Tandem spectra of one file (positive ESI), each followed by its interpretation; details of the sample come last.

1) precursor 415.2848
mz:81.0701, i:34, label:C6H9+; mz:89.0598, i:49; mz:91.0543, i:42, label:C7H7+; mz:95.0856, i:62, label:C7H11+; mz:105.0700, i:35, label:C8H9+
mz:107.0855, i:24, label:C8H11+; mz:109.1013, i:29, label:C8H13+; mz:119.0856, i:77, label:C9H11+; mz:133.0859, i:22; mz:133.1012, i:52
mz:145.1013, i:25, label:C11H13+; mz:147.1169, i:26, label:C11H15+; mz:172.9428, i:32; mz:173.1326, i:44, label:C13H17+; mz:175.1483, i:100, label:C13H19+
mz:190.9534, i:29; mz:199.1482, i:23, label:C15H19+; mz:333.2574, i:29, label:C25H33+ (CH6O4 lost); mz:351.2686, i:89, label:C25H35O+ (CH2O2 + H2O lost); mz:369.1618, i:27
mz:379.2634, i:36, label:C26H35O2+ (2 H2O lost); mz:397.2737, i:34, label:C26H37O3+ (H2O lost)
Result: Likely formula C26H38O4 ([M+H]+, ion C26H39O4+). RT = 351 s

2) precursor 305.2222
mz:72.0810, i:5, label:C4H10N+; mz:81.0701, i:6, label:C6H9+; mz:86.0965, i:100, label:C5H12N+; mz:95.0855, i:6, label:C7H11+; mz:105.0699, i:90, label:C8H9+
mz:107.0855, i:12, label:C8H11+; mz:109.1012, i:7, label:C8H13+; mz:113.0597, i:32, label:C6H9O2+; mz:122.0964, i:79, label:C8H12N+; mz:125.0961, i:10, label:C8H13O+
mz:133.0649, i:27, label:C9H9O+; mz:149.0962, i:29, label:C10H13O+; mz:156.1384, i:57, label:C9H18NO+; mz:167.1431, i:6, label:C11H19O+; mz:184.1333, i:22, label:C10H18NO2+
mz:214.1117, i:6; mz:223.1170, i:11; mz:225.0428, i:4; mz:227.1646, i:5; mz:232.1221, i:9
mz:244.1320, i:5; mz:253.1369, i:7
Result: Likely formula C18H28N2O2 ([M+H]+, ion C18H29N2O2+). RT = 288 s.
Chance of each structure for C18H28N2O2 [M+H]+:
  2-(butanoylamino)-4-methyl-N-(2-phenylethyl)pentanamide, CCCC(=O)NC(CC(C)C)C(=O)NCCc1ccccc1 0.13
  CCCC(=O)NC(C(=O)NCCc1ccccc1)C(C)CC (in silico) 0.04
  other 0.83

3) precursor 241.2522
mz:55.0547, i:39, label:C4H7+; mz:57.0703, i:43, label:C4H9+; mz:67.0546, i:5, label:C5H7+; mz:69.0702, i:100, label:C5H9+; mz:71.0494, i:12, label:C4H7O+
mz:71.0858, i:32, label:C5H11+; mz:81.0700, i:9, label:C6H9+; mz:83.0856, i:86, label:C6H11+; mz:85.1012, i:18, label:C6H13+; mz:93.0697, i:4
mz:95.0855, i:9, label:C7H11+; mz:97.0649, i:4; mz:97.1011, i:93, label:C7H13+; mz:107.0856, i:5; mz:109.1012, i:5, label:C8H13+
mz:111.1168, i:34, label:C8H15+; mz:121.1011, i:6; mz:125.1323, i:6, label:C9H17+; mz:135.1166, i:5; mz:149.1324, i:4
mz:163.1481, i:3; mz:205.1951, i:5
Result: The ion is C16H33O+. RT = 410 s

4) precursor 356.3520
mz:55.0547, i:3, label:C4H7+; mz:56.0500, i:9; mz:57.0703, i:4, label:C4H9+; mz:67.0546, i:5, label:C5H7+; mz:69.0702, i:5, label:C5H9+
mz:71.0858, i:4, label:C5H11+; mz:79.0545, i:3; mz:81.0700, i:7, label:C6H9+; mz:83.0856, i:6, label:C6H11+; mz:85.1012, i:2, label:C6H13+
mz:90.9768, i:2; mz:93.0699, i:5, label:C7H9+; mz:95.0855, i:8, label:C7H11+; mz:97.1010, i:4, label:C7H13+; mz:107.0857, i:3, label:C8H11+
mz:109.1014, i:4, label:C8H13+; mz:121.1011, i:3, label:C9H13+; mz:135.1169, i:3, label:C10H15+; mz:308.3304, i:13; mz:320.3308, i:10, label:C22H42N+ (2 H2O lost)
mz:338.3414, i:100, label:C22H44NO+ (H2O lost); mz:339.3452, i:10
Result: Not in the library, but it fragments like FA 22:1 offset by +17.0265 = +H3N. Ion formula C22H46NO2+. The scaffold is a hypothesis. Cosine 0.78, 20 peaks. RT = 483 s

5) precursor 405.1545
mz:57.0704, i:5, label:C4H9+; mz:81.0700, i:3; mz:85.1013, i:3; mz:93.0700, i:4; mz:95.0855, i:3
mz:105.0698, i:3; mz:107.0854, i:3; mz:147.1169, i:6, label:C11H15+; mz:149.1328, i:4; mz:165.0159, i:19
mz:171.1382, i:4; mz:183.0260, i:4; mz:202.9618, i:4; mz:225.1826, i:39, label:C12H26NaO2+; mz:246.9883, i:6, label:C6H8NaO7S+
mz:307.1873, i:100, label:C16H28NaO4+ (H2O4S lost); mz:308.1912, i:6; mz:345.1684, i:5; mz:359.1192, i:6; mz:377.1305, i:28
mz:378.1334, i:3; mz:395.1406, i:3
Result: Likely formula C16H30O8S ([M+Na]+, ion C16H30NaO8S+). Class: Fatty Acyls. RT = 308 s.
Chance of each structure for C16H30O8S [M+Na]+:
  4-(2-decoxyethoxy)-4-oxo-3-sulfobutanoic acid, CCCCCCCCCCOCCOC(=O)C(CC(=O)O)S(=O)(=O)O 0.16
  CCCCCCCCCCOCCOC(=O)CC(C(=O)O)S(=O)(=O)O (in silico) 0.07
  other 0.77

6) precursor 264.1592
mz:56.9652, i:2; mz:69.0702, i:2; mz:81.0701, i:2; mz:86.0965, i:100, label:C5H12N+; mz:87.0999, i:2
mz:91.0541, i:2; mz:105.0699, i:42, label:C8H9+; mz:106.0733, i:2; mz:132.1019, i:48, label:C6H14NO2+; mz:133.0648, i:2
mz:214.1114, i:2; mz:218.1542, i:11, label:C14H20NO+ (CH2O2 lost); mz:222.1086, i:3; mz:223.1166, i:4; mz:224.1245, i:2
mz:231.1144, i:4; mz:232.1219, i:2; mz:233.1298, i:2; mz:240.1193, i:2; mz:244.1399, i:2
mz:253.1460, i:2; mz:264.1621, i:2, label:precursor
Result: Likely formula C15H21NO3 ([M+H]+, ion C15H22NO3+). Class: Carboxylic acids and derivatives. RT = 262 s

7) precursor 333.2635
mz:67.0546, i:48, label:C5H7+; mz:69.0702, i:20, label:C5H9+; mz:79.0544, i:13, label:C6H7+; mz:81.0700, i:89, label:C6H9+; mz:83.0856, i:14, label:C6H11+
mz:93.0699, i:22, label:C7H9+; mz:95.0855, i:74, label:C7H11+; mz:97.1012, i:13, label:C7H13+; mz:107.0855, i:22, label:C8H11+; mz:109.1012, i:38, label:C8H13+
mz:121.1012, i:27, label:C9H13+; mz:123.1168, i:46, label:C9H15+; mz:133.1011, i:10; mz:135.1168, i:18, label:C10H15+; mz:137.1325, i:19, label:C10H17+
mz:139.1119, i:11; mz:147.1169, i:11, label:C11H15+; mz:149.1325, i:13, label:C11H17+; mz:173.1324, i:12, label:C13H17+; mz:243.2106, i:11, label:C18H27+ (H10O5 lost)
mz:261.2210, i:23, label:C18H29O+ (H8O4 lost); mz:279.2314, i:100, label:C18H31O2+ (3 H2O lost)
Result: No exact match. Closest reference: 13,14-dihydro Prostaglandin F1-alpha, CCCCCC(O)CCC1C(O)CC(O)C1CCCCCCC(=O)O ([M+H]+ 359.2792), shifted by -26.0157 (-C2H2). Formula C18H36O5, [M+H]+. Suggests C2H2 fewer. Treat the relationship as a lead only. RT = 275 s

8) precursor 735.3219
mz:57.0703, i:30, label:C4H9+; mz:62.9821, i:13; mz:71.0858, i:32, label:C5H11+; mz:85.1013, i:41, label:C6H13+; mz:87.0442, i:13, label:C4H7O2+
mz:89.0598, i:100, label:C4H9O2+; mz:99.0439, i:19, label:C5H7O2+; mz:117.0907, i:13, label:C6H13O2+; mz:133.0861, i:37; mz:143.0340, i:73, label:C6H7O4+
mz:145.0496, i:58, label:C6H9O4+; mz:171.1382, i:27, label:C10H19O2+; mz:176.9615, i:90, label:CH6O6PS+; mz:206.9960, i:20; mz:225.0065, i:52
mz:309.2571, i:13; mz:343.1324, i:14; mz:413.2659, i:13; mz:533.3630, i:17; mz:587.3790, i:17, label:C25H56N4O9P+
mz:691.3325, i:36, label:C27H56N4O12PS+ (CO2 lost); mz:735.3209, i:20, label:precursor
Result: The ion is best explained as C28H56N4O14PS+. RT = 324 s

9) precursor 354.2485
mz:67.0545, i:5, label:C5H7+; mz:81.0699, i:4; mz:83.0857, i:3; mz:85.0648, i:3; mz:89.0596, i:4, label:C4H9O2+
mz:93.0699, i:8, label:C7H9+; mz:95.0855, i:7, label:C7H11+; mz:97.0648, i:3; mz:105.0701, i:3; mz:107.0855, i:4, label:C8H11+
mz:109.1012, i:9, label:C8H13+; mz:133.1011, i:4; mz:135.1168, i:5, label:C10H15+; mz:143.1067, i:100, label:C8H15O2+; mz:144.1104, i:5
mz:150.0914, i:3; mz:151.1119, i:4, label:C10H15O+; mz:233.1147, i:3; mz:235.1314, i:4; mz:293.1353, i:15
mz:294.1389, i:9; mz:295.1506, i:19
Result: Likely formula C16H32O7 ([M+NH4]+, ion C16H36NO7+). RT = 257 s

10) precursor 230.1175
mz:55.0546, i:2; mz:56.9653, i:2; mz:57.0703, i:7, label:C4H9+; mz:58.0656, i:11, label:C3H8N+; mz:67.0546, i:2
mz:69.0701, i:2; mz:81.0701, i:2; mz:84.9598, i:2; mz:86.0966, i:3; mz:95.0859, i:2
mz:104.0706, i:15, label:C4H10NO2+; mz:105.0693, i:2; mz:109.1013, i:2; mz:127.1115, i:2; mz:139.0515, i:4
mz:175.9554, i:4; mz:184.0756, i:4, label:C12H10NO+ (C2H6O lost); mz:184.1121, i:5, label:C13H14N+ (CH2O2 lost); mz:184.9606, i:2; mz:212.1070, i:100, label:C14H14NO+ (H2O lost)
mz:213.1104, i:8; mz:230.1177, i:75, label:precursor
Result: Likely formula C14H15NO2 ([M+H]+, ion C14H16NO2+). RT = 274 s

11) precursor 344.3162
mz:57.0704, i:17, label:C4H9+; mz:60.0449, i:100, label:C2H6NO+; mz:67.0546, i:19, label:C5H7+; mz:70.0655, i:13, label:C4H8N+; mz:71.0859, i:19, label:C5H11+
mz:81.0701, i:37, label:C6H9+; mz:89.0598, i:44; mz:93.0700, i:18, label:C7H9+; mz:95.0856, i:28, label:C7H11+; mz:107.0855, i:18, label:C8H11+
mz:121.1012, i:14, label:C9H13+; mz:133.0860, i:25; mz:135.1168, i:19, label:C10H15+; mz:149.1326, i:15, label:C11H17+; mz:189.1637, i:17, label:C14H21+
mz:207.1744, i:18; mz:267.1952, i:16; mz:282.2784, i:14, label:C18H36NO+ (C2H6O2 lost); mz:296.2939, i:29, label:C19H38NO+ (CH4O2 lost); mz:308.2942, i:48, label:C20H38NO+ (2 H2O lost)
mz:326.3051, i:90, label:C20H40NO2+ (H2O lost); mz:344.3163, i:85, label:precursor
Result: Likely formula C20H41NO3 ([M+H]+, ion C20H42NO3+). RT = 350 s

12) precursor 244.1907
mz:56.9653, i:1; mz:57.0704, i:17, label:C4H9+; mz:67.0547, i:1, label:C5H7+; mz:69.0702, i:2, label:C5H9+; mz:72.0811, i:4
mz:81.0701, i:2, label:C6H9+; mz:84.0809, i:7; mz:85.0649, i:8, label:C5H9O+; mz:86.0965, i:100, label:C5H12N+; mz:87.0997, i:2
mz:95.0855, i:2, label:C7H11+; mz:98.0965, i:8; mz:100.0757, i:2; mz:115.1229, i:1; mz:118.0862, i:2
mz:160.1334, i:39, label:C8H18NO2+ (C5H8O lost); mz:161.1367, i:2; mz:170.1540, i:16, label:C10H20NO+ (C3H6O2 lost); mz:198.1491, i:6; mz:226.2168, i:12
Result: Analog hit: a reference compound | CCCCC(=O)NC(CC(C)C)C(=O)O | [M+H]+ | delta +28.0313 | +C2H4. Likely C13H25NO3, observed as [M+H]+. The link is tentative. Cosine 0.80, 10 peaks. RT = 291 s

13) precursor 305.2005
mz:57.0339, i:1; mz:79.0544, i:3, label:C6H7+; mz:81.0701, i:1; mz:105.0699, i:24, label:C8H9+; mz:106.0731, i:1
mz:107.0855, i:6, label:C8H11+; mz:108.0886, i:1; mz:110.0838, i:1; mz:125.0961, i:5; mz:126.0995, i:1
mz:180.1016, i:1; mz:201.1385, i:3, label:C13H17N2+; mz:227.1278, i:1; mz:305.2005, i:100, label:precursor
Result: The ion is C21H25N2+. RT = 279 s

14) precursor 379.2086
mz:57.0703, i:15, label:C4H9+; mz:69.0702, i:6, label:C5H9+; mz:71.0858, i:14, label:C5H11+; mz:81.0701, i:10, label:C6H9+; mz:83.0104, i:8, label:C2H4NaO2+
mz:84.9597, i:6; mz:85.1012, i:14, label:C6H13+; mz:89.0597, i:52, label:C4H9O2+; mz:93.0698, i:14, label:C7H9+; mz:95.0854, i:15, label:C7H11+
mz:107.0855, i:19, label:C8H11+; mz:121.1012, i:23, label:C9H13+; mz:133.0858, i:21; mz:135.1168, i:14, label:C10H15+; mz:149.1076, i:6
mz:163.1233, i:6; mz:177.1637, i:85, label:C13H21+; mz:213.1847, i:38, label:C13H25O2+; mz:259.1665, i:63, label:C15H24NaO2+; mz:319.1877, i:100, label:C17H28NaO4+ (C2H4O2 lost)
mz:319.2219, i:6; mz:379.2074, i:55, label:precursor
Result: Likely formula C19H32O6 ([M+Na]+, ion C19H32NaO6+). RT = 377 s

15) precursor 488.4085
mz:56.0499, i:18, label:C3H6N+; mz:74.0603, i:24, label:C3H8NO+; mz:88.0393, i:2; mz:89.0597, i:3; mz:102.0549, i:100, label:C4H8NO2+
mz:103.0583, i:1; mz:133.0861, i:2; mz:309.2779, i:4; mz:442.4035, i:1; mz:447.3449, i:1
mz:488.4098, i:8, label:precursor
Result: Formula C31H53NO3 ([M+H]+), rings plus double bonds: 6. No structure assigned. RT = 475 s

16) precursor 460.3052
mz:72.0810, i:8, label:C4H10N+; mz:89.0597, i:6; mz:90.0549, i:32, label:C3H8NO2+; mz:119.0855, i:7, label:C9H11+; mz:133.1011, i:7
mz:145.1011, i:24, label:C11H13+; mz:147.1168, i:62, label:C11H15+; mz:159.1170, i:8, label:C12H15+; mz:161.1324, i:9, label:C12H17+; mz:165.1275, i:9, label:C11H17O+
mz:199.1479, i:10, label:C15H19+; mz:205.0991, i:13; mz:211.1483, i:8, label:C16H19+; mz:213.1639, i:7, label:C16H21+; mz:307.2413, i:17, label:C23H31+
mz:325.2522, i:100, label:C23H33O+; mz:326.2554, i:10; mz:335.2364, i:15, label:C24H31O+; mz:353.2476, i:24, label:C24H33O2+; mz:371.2582, i:49, label:C24H35O3+ (C3H7NO2 lost)
mz:442.2951, i:12, label:C27H40NO4+ (H2O lost); mz:460.3052, i:52, label:precursor
Result: Likely formula C27H41NO5 ([M+H]+, ion C27H42NO5+). RT = 299 s

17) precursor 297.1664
mz:57.0704, i:4, label:C4H9+; mz:67.0545, i:5, label:C5H7+; mz:69.0702, i:4, label:C5H9+; mz:71.0857, i:3, label:C5H11+; mz:81.0701, i:22, label:C6H9+
mz:83.0856, i:3, label:C6H11+; mz:93.0699, i:4, label:C7H9+; mz:95.0855, i:8, label:C7H11+; mz:99.0805, i:17, label:C6H11O+; mz:105.0696, i:3, label:C8H9+
mz:107.0858, i:4, label:C8H11+; mz:109.1013, i:5, label:C8H13+; mz:121.1016, i:6, label:C9H13+; mz:123.1167, i:3, label:C9H15+; mz:133.0648, i:25, label:C9H9O+
mz:135.1166, i:3, label:C10H15+; mz:223.1168, i:5; mz:232.1221, i:14; mz:237.1468, i:8, label:C12H22NaO3+ (C2H4O2 lost); mz:244.1320, i:5
mz:279.2318, i:4; mz:297.1667, i:100, label:precursor
Result: The ion is C14H26NaO5+. Another ion of the same compound would help confirm this. RT = 326 s

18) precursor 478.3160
mz:60.0448, i:12, label:C2H6NO+; mz:81.0701, i:19, label:C6H9+; mz:89.0598, i:49; mz:105.0699, i:16, label:C8H9+; mz:106.0499, i:38, label:C3H8NO3+
mz:107.0855, i:15, label:C8H11+; mz:109.1013, i:14, label:C8H13+; mz:117.0699, i:55, label:C9H9+; mz:119.0853, i:13, label:C9H11+; mz:133.0862, i:28
mz:133.1012, i:22; mz:145.1011, i:46, label:C11H13+; mz:147.1168, i:21, label:C11H15+; mz:149.1325, i:20, label:C11H17+; mz:175.1114, i:24, label:C12H15O+
mz:199.1320, i:14, label:C11H19O3+; mz:309.2571, i:100, label:C23H33+; mz:326.2561, i:15; mz:337.2526, i:23, label:C24H33O+; mz:355.2630, i:44, label:C24H35O2+
mz:373.2739, i:19, label:C24H37O3+; mz:478.3196, i:41, label:precursor
Result: The ion is C27H44NO6+. RT = 277 s

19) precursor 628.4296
mz:57.0703, i:2; mz:71.0857, i:2; mz:73.0286, i:1; mz:85.1012, i:2; mz:87.0441, i:4
mz:89.0597, i:10, label:C4H9O2+; mz:95.0854, i:1; mz:103.0389, i:13, label:C4H7O3+; mz:131.0702, i:1; mz:133.0858, i:6
mz:147.0650, i:1; mz:177.1122, i:1; mz:227.2006, i:100, label:C14H27O2+; mz:228.2039, i:5; mz:285.2057, i:2
Result: Likely formula C30H58O12 ([M+NH4]+, ion C30H62NO12+). Class: Carboxylic acids and derivatives. RT = 399 s.
Chance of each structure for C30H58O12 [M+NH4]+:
  CCCCCCCCCCCC(=O)OCCOCCOCCOCCOCCOCCOCCOCCOCC(=O)O 0.45
  CCCCCCCCCCCC(=O)OCCOC(=O)COCCOCCOCCOCCOCCOCCOCCO (in silico) 0.06
  other 0.49

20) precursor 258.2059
mz:57.0704, i:22, label:C4H9+; mz:67.0546, i:7, label:C5H7+; mz:69.0701, i:3, label:C5H9+; mz:71.0858, i:15, label:C5H11+; mz:76.0396, i:100, label:C2H6NO2+
mz:81.0700, i:12, label:C6H9+; mz:83.0857, i:5, label:C6H11+; mz:85.1013, i:12, label:C6H13+; mz:91.0543, i:3; mz:95.0856, i:24, label:C7H11+
mz:97.1013, i:3, label:C7H13+; mz:98.9753, i:7; mz:105.0700, i:4; mz:109.1013, i:14, label:C8H13+; mz:116.9860, i:8
mz:119.0857, i:4; mz:123.1169, i:3, label:C9H15+; mz:133.1012, i:3; mz:134.9964, i:8; mz:177.0070, i:5
mz:183.1744, i:10; mz:234.9512, i:4
Result: Formula C14H27NO3, ion [M+H]+. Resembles N-Lauroylglycine (C(C)CCCCCCCCCC(=O)NCC(=O)O) but not peak for peak; possibly an isomer. Chain isomers are possible. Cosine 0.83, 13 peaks. RT = 344 s

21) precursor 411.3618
mz:81.0700, i:34, label:C6H9+; mz:95.0855, i:100, label:C7H11+; mz:97.0648, i:24, label:C6H9O+; mz:107.0854, i:42, label:C8H11+; mz:109.1012, i:97, label:C8H13+
mz:119.0855, i:44, label:C9H11+; mz:121.1011, i:49, label:C9H13+; mz:123.1168, i:32, label:C9H15+; mz:133.1011, i:58; mz:135.1168, i:40, label:C10H15+
mz:147.1168, i:41, label:C11H15+; mz:149.1325, i:33, label:C11H17+; mz:161.1325, i:48, label:C12H17+; mz:163.1481, i:34, label:C12H19+; mz:175.1480, i:49, label:C13H19+
mz:177.1637, i:39, label:C13H21+; mz:189.1637, i:69, label:C14H21+; mz:201.1636, i:25, label:C15H21+; mz:203.1795, i:58, label:C15H23+; mz:217.1951, i:33, label:C16H25+
mz:257.2261, i:30, label:C19H29+; mz:411.3609, i:33, label:precursor
Result: The ion is C29H47O+. RT = 475 s

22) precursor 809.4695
mz:57.0704, i:22, label:C4H9+; mz:67.0546, i:56, label:C5H7+; mz:71.0858, i:32, label:C5H11+; mz:79.0543, i:35, label:C6H7+; mz:81.0700, i:78, label:C6H9+
mz:87.0442, i:48, label:C4H7O2+; mz:89.0597, i:100, label:C4H9O2+; mz:91.0544, i:34, label:C7H7+; mz:93.0699, i:67, label:C7H9+; mz:95.0855, i:81, label:C7H11+
mz:105.0698, i:35, label:C8H9+; mz:107.0855, i:47, label:C8H11+; mz:109.1011, i:35, label:C8H13+; mz:119.0857, i:38, label:C9H11+; mz:121.1014, i:48, label:C9H13+
mz:131.0856, i:36, label:C10H11+; mz:133.0859, i:50; mz:133.1013, i:37; mz:135.1168, i:29, label:C10H15+; mz:145.1009, i:24, label:C11H13+
mz:147.1168, i:32, label:C11H15+; mz:809.4581, i:26
Result: Level 4: C43H68O14 | [M+H]+. RT = 482 s

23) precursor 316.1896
mz:57.0704, i:6; mz:60.0448, i:6; mz:69.0703, i:7; mz:71.0858, i:5; mz:81.0700, i:6, label:C6H9+
mz:84.0809, i:8, label:C5H10N+; mz:86.0965, i:96, label:C5H12N+; mz:95.0855, i:5; mz:112.0757, i:22, label:C6H10NO+; mz:121.1012, i:7
mz:135.0440, i:100, label:C8H7O2+; mz:136.0476, i:3; mz:141.1273, i:7; mz:149.0598, i:8; mz:168.1384, i:6
mz:183.0803, i:4; mz:187.0753, i:5, label:C12H11O2+; mz:194.1539, i:14, label:C12H20NO+; mz:213.0910, i:14, label:C14H13O2+; mz:231.1017, i:12, label:C14H15O3+ (C5H11N lost)
mz:256.2637, i:7; mz:316.1905, i:65, label:precursor
Result: Tentative: piperettine (C19H25NO3, [M+H]+), O=C(CCCCC=Cc1ccc2c(c1)OCO2)N1CCCCC1, or a close isomer. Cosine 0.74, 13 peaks. RT = 355 s

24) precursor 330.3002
mz:57.0704, i:3; mz:60.0448, i:100, label:C2H6NO+; mz:67.0546, i:15, label:C5H7+; mz:69.0337, i:3; mz:69.0703, i:6, label:C5H9+
mz:71.0858, i:4, label:C5H11+; mz:81.0701, i:12, label:C6H9+; mz:83.0856, i:3; mz:93.0697, i:6, label:C7H9+; mz:95.0855, i:18, label:C7H11+
mz:97.1011, i:3; mz:107.0855, i:4, label:C8H11+; mz:109.1012, i:11, label:C8H13+; mz:121.1010, i:3; mz:123.1171, i:4
mz:149.1327, i:4, label:C11H17+; mz:199.1689, i:3; mz:264.2678, i:6, label:C18H34N+ (CH6O3 lost); mz:292.2653, i:4; mz:294.2787, i:34, label:C19H36NO+ (2 H2O lost)
mz:295.2267, i:3; mz:295.2817, i:3
Result: Likely formula C19H39NO3 ([M+H]+, ion C19H40NO3+). RT = 358 s.
Chance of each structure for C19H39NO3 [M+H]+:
  Penaresidin A, CCC(C)C(O)CCCCCCCCCCC1NC(CO)C1O 0.06
  CCC(C)CC(O)CCCCCCCCCC1NC(CO)C1O 0.04
  other 0.90

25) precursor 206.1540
mz:55.0547, i:1; mz:56.9652, i:4; mz:57.0703, i:37, label:C4H9+; mz:67.0545, i:2; mz:69.0702, i:1
mz:79.0544, i:2; mz:81.0699, i:1; mz:85.0649, i:6, label:C5H9O+; mz:98.9753, i:2; mz:102.0913, i:2
mz:105.0699, i:100, label:C8H9+; mz:106.0732, i:4; mz:109.1013, i:1; mz:116.9860, i:1; mz:122.0964, i:80, label:C8H12N+ (C5H8O lost)
mz:123.0999, i:3; mz:134.9963, i:2; mz:161.0120, i:1; mz:176.0956, i:2; mz:185.1010, i:2
mz:193.9457, i:1; mz:206.1541, i:32, label:precursor
Result: Likely formula C13H19NO ([M+H]+, ion C13H20NO+). RT = 262 s.
Chance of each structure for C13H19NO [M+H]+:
  N-(2-phenylethyl)pentanamide, CCCCC(=O)NCCc1ccccc1 0.19
  3-methyl-n-(2-phenylethyl)butanamide, CC(C)CC(=O)NCCc1ccccc1 0.19
  2-Methylbutyric acid 2-phenylethylamide, CCC(C)C(=O)NCCc1ccccc1 0.03
  other 0.59

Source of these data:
Species: Homo sapiens
Mass spectrometer: Q Exactive
Study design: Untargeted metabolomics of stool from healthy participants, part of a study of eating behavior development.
Method: C18 RP-UHPLC, Q Exactive, positive mode
Extract: ethanol-water (9:1)
Material: stool
Clinical group: healthy
Project: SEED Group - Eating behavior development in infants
